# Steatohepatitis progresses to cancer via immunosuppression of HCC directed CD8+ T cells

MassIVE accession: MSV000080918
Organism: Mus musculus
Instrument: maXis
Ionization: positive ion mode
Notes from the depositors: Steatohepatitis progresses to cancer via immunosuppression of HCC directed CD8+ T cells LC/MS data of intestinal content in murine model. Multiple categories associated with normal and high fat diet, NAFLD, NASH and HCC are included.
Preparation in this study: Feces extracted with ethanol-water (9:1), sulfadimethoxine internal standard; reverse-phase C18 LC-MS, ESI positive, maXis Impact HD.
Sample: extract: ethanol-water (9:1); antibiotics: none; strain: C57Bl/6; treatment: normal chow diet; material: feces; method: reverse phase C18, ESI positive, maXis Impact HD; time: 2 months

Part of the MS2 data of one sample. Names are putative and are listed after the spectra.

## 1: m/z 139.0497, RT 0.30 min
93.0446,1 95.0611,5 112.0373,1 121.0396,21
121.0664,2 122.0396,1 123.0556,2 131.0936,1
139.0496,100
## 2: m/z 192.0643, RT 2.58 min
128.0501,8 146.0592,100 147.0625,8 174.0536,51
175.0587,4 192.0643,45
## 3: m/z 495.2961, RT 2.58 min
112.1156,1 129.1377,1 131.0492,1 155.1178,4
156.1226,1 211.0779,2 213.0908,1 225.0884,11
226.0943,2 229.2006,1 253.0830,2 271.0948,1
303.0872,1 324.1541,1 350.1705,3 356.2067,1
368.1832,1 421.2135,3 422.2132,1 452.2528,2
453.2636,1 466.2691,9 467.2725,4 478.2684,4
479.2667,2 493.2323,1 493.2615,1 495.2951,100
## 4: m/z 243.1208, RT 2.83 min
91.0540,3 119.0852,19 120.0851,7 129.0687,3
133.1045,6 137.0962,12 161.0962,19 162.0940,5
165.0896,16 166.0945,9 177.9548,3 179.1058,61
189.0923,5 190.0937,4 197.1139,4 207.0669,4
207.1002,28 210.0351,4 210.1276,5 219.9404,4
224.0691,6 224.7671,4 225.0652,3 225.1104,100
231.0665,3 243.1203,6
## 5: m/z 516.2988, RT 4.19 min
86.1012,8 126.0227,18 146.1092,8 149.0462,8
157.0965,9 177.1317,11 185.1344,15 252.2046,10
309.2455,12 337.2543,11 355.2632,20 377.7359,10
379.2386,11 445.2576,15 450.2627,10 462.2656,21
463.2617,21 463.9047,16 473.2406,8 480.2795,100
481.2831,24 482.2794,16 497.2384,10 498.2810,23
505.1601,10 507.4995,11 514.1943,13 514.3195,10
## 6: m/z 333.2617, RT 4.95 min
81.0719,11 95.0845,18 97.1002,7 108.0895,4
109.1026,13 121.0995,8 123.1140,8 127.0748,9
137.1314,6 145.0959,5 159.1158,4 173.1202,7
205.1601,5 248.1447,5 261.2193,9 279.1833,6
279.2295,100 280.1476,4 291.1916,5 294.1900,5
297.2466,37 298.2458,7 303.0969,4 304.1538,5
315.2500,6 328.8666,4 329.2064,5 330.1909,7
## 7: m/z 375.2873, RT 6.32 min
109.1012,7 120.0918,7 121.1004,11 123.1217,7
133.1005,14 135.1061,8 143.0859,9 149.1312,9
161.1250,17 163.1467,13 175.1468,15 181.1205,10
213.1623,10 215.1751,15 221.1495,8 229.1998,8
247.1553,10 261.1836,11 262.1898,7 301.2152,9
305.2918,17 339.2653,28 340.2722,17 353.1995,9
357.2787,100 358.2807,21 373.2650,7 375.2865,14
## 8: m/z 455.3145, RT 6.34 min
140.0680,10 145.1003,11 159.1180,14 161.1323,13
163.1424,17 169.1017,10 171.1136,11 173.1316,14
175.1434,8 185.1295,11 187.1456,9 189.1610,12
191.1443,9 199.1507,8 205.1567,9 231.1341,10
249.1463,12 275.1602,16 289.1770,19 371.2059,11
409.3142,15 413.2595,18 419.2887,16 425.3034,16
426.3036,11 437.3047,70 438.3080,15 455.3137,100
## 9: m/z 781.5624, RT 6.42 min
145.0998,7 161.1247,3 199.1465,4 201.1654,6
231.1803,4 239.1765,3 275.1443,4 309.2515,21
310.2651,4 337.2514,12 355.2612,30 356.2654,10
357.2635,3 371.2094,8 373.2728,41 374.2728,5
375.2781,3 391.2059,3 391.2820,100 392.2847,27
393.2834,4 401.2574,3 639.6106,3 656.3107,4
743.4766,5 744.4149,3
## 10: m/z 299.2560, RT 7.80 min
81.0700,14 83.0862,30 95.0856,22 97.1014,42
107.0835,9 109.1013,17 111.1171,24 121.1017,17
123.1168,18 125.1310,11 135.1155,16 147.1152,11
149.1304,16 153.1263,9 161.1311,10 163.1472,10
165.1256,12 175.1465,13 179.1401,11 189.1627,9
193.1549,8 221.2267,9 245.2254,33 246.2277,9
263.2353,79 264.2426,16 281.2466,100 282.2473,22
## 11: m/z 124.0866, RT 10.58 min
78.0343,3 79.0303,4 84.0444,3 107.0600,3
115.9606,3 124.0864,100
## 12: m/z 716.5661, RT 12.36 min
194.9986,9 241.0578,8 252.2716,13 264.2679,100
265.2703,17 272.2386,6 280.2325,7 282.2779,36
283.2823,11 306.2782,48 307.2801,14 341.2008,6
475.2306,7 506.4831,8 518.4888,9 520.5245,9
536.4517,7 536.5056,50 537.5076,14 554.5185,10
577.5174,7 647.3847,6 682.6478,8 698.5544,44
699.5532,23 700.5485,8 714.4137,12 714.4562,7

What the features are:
1 (139.0497): Ion C6H7N2O2+, likely [M+H]+ of C6H6N2O2; structure open. Confidence 0.76.
Peak formulas, by exact mass: m/z 139.0496 C6H7N2O2+ (precursor) | m/z 121.0396 C6H5N2O+ (H2O lost) | m/z 95.0611 C5H7N2+ (CO2 lost) | m/z 93.0446 C5H5N2+ (CH2O2 lost)
Structure candidates for C6H6N2O2 [M+H]+, most likely first: 2-aminonicotinic acid, Nc1ncccc1C(=O)O (0.17) | Urocanic acid, O=C(O)C=Cc1cnc[nH]1 (0.10) | 4-aminonicotinic acid, Nc1ccncc1C(=O)O (0.09) | not listed (0.64)
2 (192.0643): Composition C10H10NO3+; not identified further. Confidence 1.00.
Peak formulas, by exact mass: m/z 192.0643 C10H10NO3+ (precursor) | m/z 174.0536 C10H8NO2+ (H2O lost) | m/z 146.0592 C9H8NO+ (CH2O2 lost) | m/z 128.0501 C9H6N+ (CH2O2 + H2O lost)
3 (495.2961): Ion C28H39N4O4+, likely [M+H]+ of C28H38N4O4; structure open.
Peak formulas, by exact mass: m/z 495.2951 C28H39N4O4+ (precursor) | m/z 479.2667 C27H35N4O4+ (CH4 lost) | m/z 478.2684 C28H36N3O4+ (NH3 lost) | m/z 466.2691 C27H36N3O4+ (CH3N lost) | m/z 452.2528 C26H34N3O4+ (C2H5N lost) | m/z 421.2135 C25H29N2O4+ (C3H10N2 lost) | m/z 368.1832 C22H26NO4+ | m/z 253.0830 C16H13O3+ | m/z 229.2006 C11H25N4O+ | m/z 213.0908 C14H13O2+ | m/z 155.1178 C8H15N2O+ | m/z 131.0492 C9H7O+ | m/z 129.1377 C7H17N2+
Structure candidates for C28H38N4O4 [M+H]+, most likely first: O=C1CC2NCCCNCCCCN(CCCN1)C(=O)CCc1ccc(O)c(c1)Oc1ccc2cc1 (in silico) (0.08) | O=C1CC2NCCCNCCCCN(CCCN1)C(=O)C(Cc1ccc(O)cc1)c1cc2ccc1O (in silico) (0.03) | not listed (0.89)
4 (243.1208): Ion C12H19O5+, likely [M+H]+ of C12H18O5; structure open.
Peak formulas, by exact mass: m/z 243.1203 C12H19O5+ (precursor) | m/z 225.1104 C12H17O4+ (H2O lost) | m/z 207.1002 C12H15O3+ (2 H2O lost) | m/z 189.0923 C12H13O2+ (3 H2O lost) | m/z 179.1058 C11H15O2+ (CH2O2 + H2O lost) | m/z 165.0896 C10H13O2+ (C2H6O3 lost) | m/z 161.0962 C11H13O+ (CH6O4 lost) | m/z 137.0962 C9H13O+ | m/z 119.0852 C9H11+
Structure candidates for C12H18O5 [M+H]+, most likely first: O=C(O)CCC12CCCCC1(O)OC(=O)CC2 (0.10) | O=C(O)CCC1(CCC(=O)O)CCCCC1=O (0.09) | O=C(O)CCCCC1C(=O)CCC1CC(=O)O (in silico) (0.07) | CC1CCC(CC(=O)O)C(CCC(=O)O)C1=O (0.05) | 3-[3-(2-carboxyethyl)-2-oxocyclohexyl]propanoic acid, O=C(O)CCC1CCCC(CCC(=O)O)C1=O (0.04) | not listed (0.65)
5 (516.2988): Composition C26H46NO7S+; not identified further. Likely class: Steroids and steroid derivatives.
Peak formulas, by exact mass: m/z 480.2795 C26H42NO5S+ (2 H2O lost) | m/z 462.2656 C26H40NO4S+ (3 H2O lost) | m/z 445.2576 C23H41O6S+ (C3H5NO lost) | m/z 309.2455 C19H33O3+ | m/z 185.1344 C11H21S+ | m/z 177.1317 C9H21OS+ | m/z 126.0227 C2H8NO3S+
Structure candidates for C26H45NO7S [M+H]+, most likely first: taurohyocholic acid, CC(CCC(=O)NCCS(=O)(=O)O)C1CCC2C3C(O)C(O)C4CC(O)CCC4(C)C3CCC12C (0.22) | CC(CCC(=O)NCCS(=O)(=O)O)C1CCC2C3(O)CCC4CC(O)CCC4(C)C3CC(O)C12C (0.07) | CC(CCC(=O)NCCS(=O)(=O)O)C1CCC2C3C(O)CC4CC(O)CCC4(C)C3(O)CCC12C (0.04) | not listed (0.67)
6 (333.2617): Ion C18H37O5+, likely [M+H]+ of C18H36O5; structure open. Likely class: Fatty Acyls. Confidence 0.93.
Peak formulas, by exact mass: m/z 315.2500 C18H35O4+ (H2O lost) | m/z 279.2295 C18H31O2+ (3 H2O lost) | m/z 261.2193 C18H29O+ (H8O4 lost) | m/z 159.1158 C12H15+ | m/z 137.1314 C10H17+ | m/z 127.0748 C7H11O2+ | m/z 121.0995 C9H13+ | m/z 109.1026 C8H13+ | m/z 97.1002 C7H13+ | m/z 95.0845 C7H11+
7 (375.2873): Composition C24H39O3+; not identified further.
Peak formulas, by exact mass: m/z 375.2865 C24H39O3+ (precursor) | m/z 357.2787 C24H37O2+ (H2O lost) | m/z 339.2653 C24H35O+ (2 H2O lost) | m/z 301.2152 C20H29O2+ (C4H10O lost) | m/z 261.1836 C17H25O2+ | m/z 213.1623 C16H21+ | m/z 181.1205 C11H17O2+ | m/z 175.1468 C13H19+ | m/z 163.1467 C12H19+ | m/z 149.1312 C11H17+ | m/z 143.0859 C11H11+ | m/z 133.1005 C10H13+ | m/z 121.1004 C9H13+ | m/z 109.1012 C8H13+
8 (455.3145): Composition C29H43O4+; not identified further. Confidence 1.00.
Peak formulas, by exact mass: m/z 455.3137 C29H43O4+ (precursor) | m/z 437.3047 C29H41O3+ (H2O lost) | m/z 425.3034 C28H41O3+ (CH2O lost) | m/z 409.3142 C28H41O2+ (CH2O2 lost) | m/z 289.1770 C18H25O3+ | m/z 249.1463 C15H21O3+ | m/z 205.1567 C14H21O+ | m/z 191.1443 C13H19O+ | m/z 173.1316 C13H17+ | m/z 169.1017 C13H13+ | m/z 161.1323 C12H17+ | m/z 159.1180 C12H15+ | m/z 145.1003 C11H13+
9 (781.5624): Composition C48H77O8+; not identified further. Likely class: Steroids and steroid derivatives. Confidence 1.00.
Peak formulas, by exact mass: m/z 391.2820 C24H39O4+ | m/z 373.2728 C24H37O3+ | m/z 371.2094 C19H31O7+ | m/z 355.2612 C24H35O2+ | m/z 337.2514 C24H33O+ | m/z 201.1654 C15H21+ | m/z 145.0998 C11H13+
10 (299.2560): Composition C18H35O3+; not identified further.
Peak formulas, by exact mass: m/z 281.2466 C18H33O2+ (H2O lost) | m/z 263.2353 C18H31O+ (2 H2O lost) | m/z 245.2254 C18H29+ (3 H2O lost) | m/z 221.2267 C16H29+ (C2H6O3 lost) | m/z 163.1472 C12H19+ | m/z 161.1311 C12H17+ | m/z 153.1263 C10H17O+ | m/z 147.1152 C11H15+ | m/z 135.1155 C10H15+ | m/z 125.1310 C9H17+ | m/z 123.1168 C9H15+ | m/z 121.1017 C9H13+ | m/z 111.1171 C8H15+ | m/z 109.1013 C8H13+ | m/z 97.1014 C7H13+ | m/z 95.0856 C7H11+ | m/z 83.0862 C6H11+ | m/z 81.0700 C6H9+
11 (124.0866): Ion C6H10N3+, likely [M+H]+ of C6H9N3; structure open. Confidence 0.90.
Peak formulas, by exact mass: m/z 124.0864 C6H10N3+ (precursor) | m/z 107.0600 C6H7N2+ (NH3 lost) | m/z 79.0303 C4H3N2+ (C2H7N lost) | m/z 78.0343 C5H4N+ (CH6N2 lost)
Structure candidates for C6H9N3 [M+H]+, most likely first: 2-pyrimidin-2-ylethanamine, NCCc1ncccn1 (0.08) | 2-(methylideneamino)-2,3-dihydropyridin-5-amine, C=NC1CC=C(N)C=N1 (0.06) | benzene-1,3,5-triamine, Nc1cc(N)cc(N)c1 (0.04) | not listed (0.82)
12 (716.5661): Ion C40H78NO9+, likely [M+H]+ of C40H77NO9; structure open.
Peak formulas, by exact mass: m/z 698.5544 C40H76NO8+ (H2O lost) | m/z 577.5174 C37H69O4+ | m/z 554.5185 C34H68NO4+ | m/z 536.5056 C34H66NO3+ | m/z 536.4517 C29H62NO7+ | m/z 518.4888 C34H64NO2+ | m/z 306.2782 C20H36NO+ | m/z 282.2779 C18H36NO+ | m/z 272.2386 C19H30N+ | m/z 264.2679 C18H34N+
